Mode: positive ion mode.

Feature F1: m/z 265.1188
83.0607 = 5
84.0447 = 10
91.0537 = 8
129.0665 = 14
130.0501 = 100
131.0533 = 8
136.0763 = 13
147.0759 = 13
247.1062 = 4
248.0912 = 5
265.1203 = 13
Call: C13H16N2O4, seen as [M+H]+. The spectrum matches Phenylacetylglutamine, NC(=O)CCC(NC(=O)Cc1ccccc1)C(=O)O (MSI level 2). Retention time: 150 s.
Peak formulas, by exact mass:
- m/z 83.0607 C4H7N2+
- m/z 84.0447 C4H6NO+
- m/z 91.0537 C7H7+ benzyl/tropylium
- m/z 129.0665 C5H9N2O2+
- m/z 130.0501 C5H8NO3+
- m/z 136.0763 C8H10NO+
- m/z 147.0759 C5H11N2O3+
- m/z 248.0912 C13H14NO4+ loss of NH3
- m/z 265.1203 C13H17N2O4+ precursor

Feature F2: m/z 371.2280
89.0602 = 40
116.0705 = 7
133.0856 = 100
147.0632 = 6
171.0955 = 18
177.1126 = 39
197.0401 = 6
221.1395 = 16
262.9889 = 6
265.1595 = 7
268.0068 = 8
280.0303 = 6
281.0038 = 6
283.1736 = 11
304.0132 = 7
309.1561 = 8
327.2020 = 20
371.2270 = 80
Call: Ion formula C16H35O9+; adduct and structure open. Estimated probability 0.98. Retention time: 151 s.
Peak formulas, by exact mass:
- m/z 89.0602 C4H9O2+
- m/z 133.0856 C6H13O3+
- m/z 177.1126 C8H17O4+
- m/z 221.1395 C10H21O5+
- m/z 327.2020 C14H31O8+ loss of C2H4O
- m/z 371.2270 C16H35O9+ precursor

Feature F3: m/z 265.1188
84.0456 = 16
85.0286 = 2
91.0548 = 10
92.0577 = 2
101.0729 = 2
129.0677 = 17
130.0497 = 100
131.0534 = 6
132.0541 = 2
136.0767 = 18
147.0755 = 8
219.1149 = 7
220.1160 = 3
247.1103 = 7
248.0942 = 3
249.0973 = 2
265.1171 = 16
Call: [M+H]+, C13H16N2O4, O=C(N)CCC(NC(=O)Cc1ccccc1)C(=O)O, Phenylacetylglutamine [level 2] Stereochemistry is not determined. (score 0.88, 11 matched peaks). Retention time: 152 s.
Peak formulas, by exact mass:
- m/z 91.0548 C7H7+ benzyl/tropylium
- m/z 130.0497 C5H8NO3+
- m/z 136.0767 C8H10NO+
- m/z 265.1171 C13H17N2O4+ precursor

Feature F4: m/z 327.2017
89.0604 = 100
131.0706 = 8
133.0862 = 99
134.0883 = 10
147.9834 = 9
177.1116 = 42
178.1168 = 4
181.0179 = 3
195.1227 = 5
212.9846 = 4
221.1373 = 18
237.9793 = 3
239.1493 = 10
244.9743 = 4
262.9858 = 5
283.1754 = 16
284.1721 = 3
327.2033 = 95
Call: [M+H]+ of C14H30O8: heptaethylene glycol, OCCOCCOCCOCCOCCOCCOCCO, or an isomer much like it. Estimated probability 0.95. Retention time: 156 s.
Peak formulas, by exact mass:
- m/z 89.0604 C4H9O2+
- m/z 131.0706 C6H11O3+
- m/z 133.0862 C6H13O3+
- m/z 177.1116 C8H17O4+
- m/z 195.1227 C8H19O5+
- m/z 239.1493 C10H23O6+ loss of C4H8O2
- m/z 283.1754 C12H27O7+ loss of C2H4O
- m/z 327.2033 C14H31O8+ precursor
Candidates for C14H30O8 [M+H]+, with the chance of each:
- heptaethylene glycol, OCCOCCOCCOCCOCCOCCOCCO (0.23)
- none of these (0.77)

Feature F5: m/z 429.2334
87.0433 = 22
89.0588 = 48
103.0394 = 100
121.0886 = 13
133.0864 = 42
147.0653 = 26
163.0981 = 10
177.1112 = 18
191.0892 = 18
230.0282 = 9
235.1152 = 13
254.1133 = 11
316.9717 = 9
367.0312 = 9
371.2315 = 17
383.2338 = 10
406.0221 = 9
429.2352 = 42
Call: Ion formula C18H37O11+; adduct and structure open. Estimated probability 0.96. Retention time: 156 s.
Peak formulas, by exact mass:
- m/z 87.0433 C4H7O2+
- m/z 89.0588 C4H9O2+
- m/z 103.0394 C4H7O3+
- m/z 133.0864 C6H13O3+
- m/z 147.0653 C6H11O4+
- m/z 429.2352 C18H37O11+ precursor

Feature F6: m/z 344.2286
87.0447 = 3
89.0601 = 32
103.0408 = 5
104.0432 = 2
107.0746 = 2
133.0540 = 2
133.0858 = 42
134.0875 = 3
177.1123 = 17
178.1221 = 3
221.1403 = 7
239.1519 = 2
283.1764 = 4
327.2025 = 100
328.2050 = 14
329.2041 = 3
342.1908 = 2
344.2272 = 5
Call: Best structure, with high confidence: heptaethylene glycol, OCCOCCOCCOCCOCCOCCOCCO (C14H30O8, [M+NH4]+). Estimated probability 0.96. Retention time: 158 s.
Peak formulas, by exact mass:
- m/z 89.0601 C4H9O2+
- m/z 133.0858 C6H13O3+
- m/z 177.1123 C8H17O4+
- m/z 327.2025 C14H31O8+ loss of NH3
- m/z 344.2272 C14H34NO8+ precursor
Candidates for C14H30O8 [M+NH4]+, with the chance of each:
- heptaethylene glycol, OCCOCCOCCOCCOCCOCCOCCO (0.96)
- none of these (0.04)

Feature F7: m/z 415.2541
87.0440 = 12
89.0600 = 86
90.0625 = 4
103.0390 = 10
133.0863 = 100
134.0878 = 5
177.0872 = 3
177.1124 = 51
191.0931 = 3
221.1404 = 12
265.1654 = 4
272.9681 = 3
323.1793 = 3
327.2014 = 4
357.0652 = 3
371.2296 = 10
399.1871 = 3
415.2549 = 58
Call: Ion formula C18H39O10+; adduct and structure open. Estimated probability 0.99. Retention time: 165 s.
Peak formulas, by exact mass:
- m/z 87.0440 C4H7O2+
- m/z 89.0600 C4H9O2+
- m/z 103.0390 C4H7O3+
- m/z 133.0863 C6H13O3+
- m/z 177.1124 C8H17O4+
- m/z 265.1654 C12H25O6+
- m/z 415.2549 C18H39O10+ precursor

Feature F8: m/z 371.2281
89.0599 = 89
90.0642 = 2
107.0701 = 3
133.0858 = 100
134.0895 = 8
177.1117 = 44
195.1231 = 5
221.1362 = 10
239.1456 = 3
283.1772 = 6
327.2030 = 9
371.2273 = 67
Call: Best structure, with high confidence: Octaethylene glycol, OCCOCCOCCOCCOCCOCCOCCOCCO (C16H34O9, [M+H]+). Estimated probability 0.90. Retention time: 167 s.
Peak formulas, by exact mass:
- m/z 89.0599 C4H9O2+
- m/z 133.0858 C6H13O3+
- m/z 177.1117 C8H17O4+
- m/z 195.1231 C8H19O5+
- m/z 327.2030 C14H31O8+ loss of C2H4O
- m/z 371.2273 C16H35O9+ precursor
Candidates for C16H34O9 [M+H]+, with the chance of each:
- Octaethylene glycol, OCCOCCOCCOCCOCCOCCOCCOCCO (0.90)
- none of these (0.10)

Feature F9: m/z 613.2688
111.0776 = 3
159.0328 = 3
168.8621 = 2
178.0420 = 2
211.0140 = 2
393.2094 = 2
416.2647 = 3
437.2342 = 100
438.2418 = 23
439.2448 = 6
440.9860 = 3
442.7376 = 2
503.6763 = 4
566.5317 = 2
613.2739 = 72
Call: No confident match or formula. Retention time: 168 s.

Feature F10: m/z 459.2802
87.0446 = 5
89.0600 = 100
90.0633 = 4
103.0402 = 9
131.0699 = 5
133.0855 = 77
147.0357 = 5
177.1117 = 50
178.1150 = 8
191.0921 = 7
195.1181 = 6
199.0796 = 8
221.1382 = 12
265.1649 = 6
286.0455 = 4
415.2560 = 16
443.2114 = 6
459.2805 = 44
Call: Tentative: decaethylene glycol (C20H42O11, [M+H]+), OCCOCCOCCOCCOCCOCCOCCOCCOCCOCCO, or a close isomer. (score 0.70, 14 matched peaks). Retention time: 174 s.
Peak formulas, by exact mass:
- m/z 87.0446 C4H7O2+
- m/z 89.0600 C4H9O2+
- m/z 131.0699 C6H11O3+
- m/z 133.0855 C6H13O3+
- m/z 177.1117 C8H17O4+
- m/z 221.1382 C10H21O5+
- m/z 265.1649 C12H25O6+
- m/z 459.2805 C20H43O11+ precursor

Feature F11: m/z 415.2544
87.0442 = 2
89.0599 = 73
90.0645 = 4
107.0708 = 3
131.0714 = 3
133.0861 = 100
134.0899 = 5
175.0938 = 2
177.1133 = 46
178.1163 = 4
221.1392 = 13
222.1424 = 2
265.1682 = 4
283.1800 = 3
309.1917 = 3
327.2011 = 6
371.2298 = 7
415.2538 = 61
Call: Ion formula C18H39O10+; adduct and structure open. Estimated probability 0.99. Retention time: 175 s.
Peak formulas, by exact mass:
- m/z 89.0599 C4H9O2+
- m/z 133.0861 C6H13O3+
- m/z 177.1133 C8H17O4+
- m/z 221.1392 C10H21O5+
- m/z 327.2011 C14H31O8+ loss of C4H8O2
- m/z 415.2538 C18H39O10+ precursor

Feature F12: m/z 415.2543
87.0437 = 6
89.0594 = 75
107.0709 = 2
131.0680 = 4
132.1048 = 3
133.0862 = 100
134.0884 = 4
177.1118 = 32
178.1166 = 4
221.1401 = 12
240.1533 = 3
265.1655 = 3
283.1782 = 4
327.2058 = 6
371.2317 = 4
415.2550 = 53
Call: Ion formula C18H39O10+; adduct and structure open. Likely class: Organooxygen compounds. Estimated probability 0.99. Retention time: 176 s.
Peak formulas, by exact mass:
- m/z 87.0437 C4H7O2+
- m/z 89.0594 C4H9O2+
- m/z 133.0862 C6H13O3+
- m/z 177.1118 C8H17O4+
- m/z 415.2550 C18H39O10+ precursor

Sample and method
Organism: Homo sapiens
Mass spectrometer: maXis 4G
Preparation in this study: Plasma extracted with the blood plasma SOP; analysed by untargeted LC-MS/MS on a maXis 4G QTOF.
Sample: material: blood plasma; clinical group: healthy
Data set: Nobel twin study blood plasma
